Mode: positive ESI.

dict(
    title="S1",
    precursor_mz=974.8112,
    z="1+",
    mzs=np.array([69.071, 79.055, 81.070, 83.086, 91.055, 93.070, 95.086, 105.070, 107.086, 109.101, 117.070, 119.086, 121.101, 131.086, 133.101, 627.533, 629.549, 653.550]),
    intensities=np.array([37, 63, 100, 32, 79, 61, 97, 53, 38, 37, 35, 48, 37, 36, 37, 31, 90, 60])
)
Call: Best ion formula, uncertain: C63H108NO6+. It comes off at 18.4 min.
Annotated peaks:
  653.550 C43H73O4+
  133.101 C10H13+
  131.086 C10H11+
  121.101 C9H13+
  119.086 C9H11+
  117.070 C9H9+
  109.101 C8H13+
  107.086 C8H11+
  105.070 C8H9+
  95.086 C7H11+
  93.070 C7H9+
  91.055 C7H7+
  83.086 C6H11+
  81.070 C6H9+
  79.055 C6H7+
  69.071 C5H9+

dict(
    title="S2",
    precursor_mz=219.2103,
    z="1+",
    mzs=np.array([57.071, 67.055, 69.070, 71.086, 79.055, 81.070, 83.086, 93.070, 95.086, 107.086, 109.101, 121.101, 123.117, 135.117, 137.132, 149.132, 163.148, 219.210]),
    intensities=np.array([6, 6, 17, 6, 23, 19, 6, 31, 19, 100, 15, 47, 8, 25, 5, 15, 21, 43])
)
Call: Ion formula C16H27+; adduct and structure open. Estimated probability 1.00. It comes off at 19.1 min.
Possible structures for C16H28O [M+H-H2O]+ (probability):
  1-(2-ethylcyclopropyl)undeca-2,4-dien-6-ol, CCCCCC(O)C=CC=CCC1CC1CC: 0.08
  CCC=CCC=CC=CC(O)CCCCCC (in silico): 0.04
  not listed: 0.88
Annotated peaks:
  219.210 precursor
  163.148 C12H19+
  149.132 C11H17+
  137.132 C10H17+
  135.117 C10H15+
  123.117 C9H15+
  121.101 C9H13+
  109.101 C8H13+
  107.086 C8H11+
  95.086 C7H11+
  93.070 C7H9+
  83.086 C6H11+
  81.070 C6H9+
  79.055 C6H7+
  71.086 C5H11+
  69.070 C5H9+
  67.055 C5H7+
  57.071 C4H9+

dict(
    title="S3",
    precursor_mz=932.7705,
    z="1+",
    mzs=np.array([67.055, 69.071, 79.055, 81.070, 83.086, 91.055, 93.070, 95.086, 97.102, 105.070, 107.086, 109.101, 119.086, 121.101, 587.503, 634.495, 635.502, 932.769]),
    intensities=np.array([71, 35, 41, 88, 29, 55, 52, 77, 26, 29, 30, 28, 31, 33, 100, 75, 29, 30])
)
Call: Lipid: TG 57:9 (C60H98O6, [M+NH4]+). It comes off at 17.9 min.
Annotated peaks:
  932.769 precursor
  634.495 C42H66O4+•
  587.503 C38H67O4+
  121.101 C9H13+
  119.086 C9H11+
  109.101 C8H13+
  107.086 C8H11+
  105.070 C8H9+
  97.102 C7H13+
  95.086 C7H11+
  93.070 C7H9+
  91.055 C7H7+
  83.086 C6H11+
  81.070 C6H9+
  79.055 C6H7+
  69.071 C5H9+
  67.055 C5H7+

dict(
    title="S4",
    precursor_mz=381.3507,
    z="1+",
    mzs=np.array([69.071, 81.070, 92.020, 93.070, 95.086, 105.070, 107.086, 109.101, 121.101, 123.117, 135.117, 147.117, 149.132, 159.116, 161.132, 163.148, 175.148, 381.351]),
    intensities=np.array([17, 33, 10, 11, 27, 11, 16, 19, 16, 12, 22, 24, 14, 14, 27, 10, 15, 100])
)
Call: Ion formula C28H45+; adduct and structure open. Class: Steroids and steroid derivatives. Estimated probability 0.98. It comes off at 18.8 min.
Annotated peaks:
  381.351 precursor
  175.148 C13H19+
  163.148 C12H19+
  161.132 C12H17+
  159.116 C12H15+
  149.132 C11H17+
  147.117 C11H15+
  135.117 C10H15+
  123.117 C9H15+
  121.101 C9H13+
  109.101 C8H13+
  107.086 C8H11+
  105.070 C8H9+
  95.086 C7H11+
  93.070 C7H9+
  81.070 C6H9+
  69.071 C5H9+

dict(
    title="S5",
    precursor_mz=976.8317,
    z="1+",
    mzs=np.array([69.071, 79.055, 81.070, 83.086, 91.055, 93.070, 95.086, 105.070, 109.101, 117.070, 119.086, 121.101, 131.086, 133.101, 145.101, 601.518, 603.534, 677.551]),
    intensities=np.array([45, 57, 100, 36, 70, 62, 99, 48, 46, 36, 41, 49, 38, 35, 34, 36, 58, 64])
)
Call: Ion formula C63H110NO6+; adduct and structure open. Estimated probability 0.99. It comes off at 18.5 min.
Annotated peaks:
  677.551 C45H73O4+
  145.101 C11H13+
  133.101 C10H13+
  131.086 C10H11+
  121.101 C9H13+
  119.086 C9H11+
  117.070 C9H9+
  109.101 C8H13+
  105.070 C8H9+
  95.086 C7H11+
  93.070 C7H9+
  91.055 C7H7+
  83.086 C6H11+
  81.070 C6H9+
  79.055 C6H7+
  69.071 C5H9+

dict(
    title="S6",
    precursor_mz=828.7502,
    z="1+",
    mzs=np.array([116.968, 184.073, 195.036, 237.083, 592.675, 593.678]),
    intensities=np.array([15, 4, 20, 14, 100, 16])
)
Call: Unknown. It comes off at 17.0 min.

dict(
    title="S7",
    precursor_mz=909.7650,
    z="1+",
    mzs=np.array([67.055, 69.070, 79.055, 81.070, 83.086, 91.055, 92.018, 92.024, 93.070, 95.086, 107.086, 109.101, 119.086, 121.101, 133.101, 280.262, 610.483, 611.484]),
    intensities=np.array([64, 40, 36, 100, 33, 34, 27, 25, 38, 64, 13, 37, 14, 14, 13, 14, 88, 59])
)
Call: Ion formula C57H101N2O6+; adduct and structure open. This ion alone may not settle the call. Estimated probability 0.97. It comes off at 17.7 min.
Annotated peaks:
  610.483 C39H64NO4+
  133.101 C10H13+
  121.101 C9H13+
  119.086 C9H11+
  109.101 C8H13+
  107.086 C8H11+
  95.086 C7H11+
  93.070 C7H9+
  91.055 C7H7+
  83.086 C6H11+
  81.070 C6H9+
  79.055 C6H7+
  69.070 C5H9+
  67.055 C5H7+

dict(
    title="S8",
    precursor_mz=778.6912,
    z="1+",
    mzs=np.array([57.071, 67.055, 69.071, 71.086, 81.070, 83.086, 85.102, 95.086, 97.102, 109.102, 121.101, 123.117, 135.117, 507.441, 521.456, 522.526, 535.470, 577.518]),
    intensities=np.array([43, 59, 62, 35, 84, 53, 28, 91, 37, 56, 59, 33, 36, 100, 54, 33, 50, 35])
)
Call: Ion formula C48H92NO6+; adduct and structure open. Class: Glycerolipids. Estimated probability 1.00. It comes off at 17.8 min.
Annotated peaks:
  577.518 C37H69O4+
  522.526 C34H68NO2+
  521.456 C33H61O4+
  507.441 C32H59O4+
  135.117 C10H15+
  123.117 C9H15+
  121.101 C9H13+
  109.102 C8H13+
  97.102 C7H13+
  95.086 C7H11+
  85.102 C6H13+
  83.086 C6H11+
  81.070 C6H9+
  71.086 C5H11+
  69.071 C5H9+
  67.055 C5H7+
  57.071 C4H9+

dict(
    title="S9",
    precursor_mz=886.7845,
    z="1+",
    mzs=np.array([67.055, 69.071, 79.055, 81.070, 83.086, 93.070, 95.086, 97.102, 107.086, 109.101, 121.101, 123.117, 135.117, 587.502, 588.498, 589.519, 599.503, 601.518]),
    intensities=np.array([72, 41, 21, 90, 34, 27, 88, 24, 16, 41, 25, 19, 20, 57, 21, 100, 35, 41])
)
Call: Ion formula C56H104NO6+; adduct and structure open. Estimated probability 1.00. It comes off at 18.4 min.
Annotated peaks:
  601.518 C39H69O4+
  599.503 C39H67O4+
  589.519 C38H69O4+
  588.498 C37H66NO4+
  135.117 C10H15+
  123.117 C9H15+
  121.101 C9H13+
  109.101 C8H13+
  107.086 C8H11+
  97.102 C7H13+
  95.086 C7H11+
  93.070 C7H9+
  83.086 C6H11+
  81.070 C6H9+
  79.055 C6H7+
  69.071 C5H9+
  67.055 C5H7+

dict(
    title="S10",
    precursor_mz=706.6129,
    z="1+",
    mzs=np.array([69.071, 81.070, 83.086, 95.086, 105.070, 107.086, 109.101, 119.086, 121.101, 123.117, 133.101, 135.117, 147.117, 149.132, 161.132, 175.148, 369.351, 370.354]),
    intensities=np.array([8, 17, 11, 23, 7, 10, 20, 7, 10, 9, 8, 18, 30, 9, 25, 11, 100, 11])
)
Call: [M+NH4]+ of CE 20:4;O, C47H76O3. Estimated probability 0.93. It comes off at 17.1 min.
Annotated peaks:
  369.351 C27H45+
  175.148 C13H19+
  161.132 C12H17+
  149.132 C11H17+
  147.117 C11H15+
  135.117 C10H15+
  133.101 C10H13+
  123.117 C9H15+
  121.101 C9H13+
  119.086 C9H11+
  109.101 C8H13+
  107.086 C8H11+
  105.070 C8H9+
  95.086 C7H11+
  83.086 C6H11+
  81.070 C6H9+
  69.071 C5H9+

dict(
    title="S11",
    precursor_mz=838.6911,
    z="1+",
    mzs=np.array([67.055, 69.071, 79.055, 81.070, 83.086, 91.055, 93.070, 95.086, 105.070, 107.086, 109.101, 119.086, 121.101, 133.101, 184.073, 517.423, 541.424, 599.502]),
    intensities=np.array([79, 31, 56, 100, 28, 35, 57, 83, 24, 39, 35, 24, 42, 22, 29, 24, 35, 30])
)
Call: Level 3: TG 50:7 | C53H88O6 | [M+NH4]+. It comes off at 17.2 min.
Annotated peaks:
  133.101 C10H13+
  121.101 C9H13+
  119.086 C9H11+
  109.101 C8H13+
  107.086 C8H11+
  105.070 C8H9+
  95.086 C7H11+
  93.070 C7H9+
  91.055 C7H7+
  83.086 C6H11+
  81.070 C6H9+
  79.055 C6H7+
  69.071 C5H9+
  67.055 C5H7+

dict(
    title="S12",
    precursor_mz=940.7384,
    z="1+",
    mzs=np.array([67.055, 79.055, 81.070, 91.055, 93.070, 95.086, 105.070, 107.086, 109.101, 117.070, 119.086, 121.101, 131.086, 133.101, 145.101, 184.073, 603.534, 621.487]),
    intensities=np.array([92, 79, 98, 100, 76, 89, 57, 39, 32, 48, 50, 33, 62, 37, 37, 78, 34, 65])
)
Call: Level 4: C61H98NO6+. It comes off at 17.2 min.
Annotated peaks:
  621.487 C41H65O4+
  603.534 C39H71O4+
  184.073 C9H12O4+•
  145.101 C11H13+
  133.101 C10H13+
  131.086 C10H11+
  121.101 C9H13+
  119.086 C9H11+
  117.070 C9H9+
  109.101 C8H13+
  107.086 C8H11+
  105.070 C8H9+
  95.086 C7H11+
  93.070 C7H9+
  91.055 C7H7+
  81.070 C6H9+
  79.055 C6H7+
  67.055 C5H7+

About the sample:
Organism: Homo sapiens
MS platform: Q-Exactive MS
Study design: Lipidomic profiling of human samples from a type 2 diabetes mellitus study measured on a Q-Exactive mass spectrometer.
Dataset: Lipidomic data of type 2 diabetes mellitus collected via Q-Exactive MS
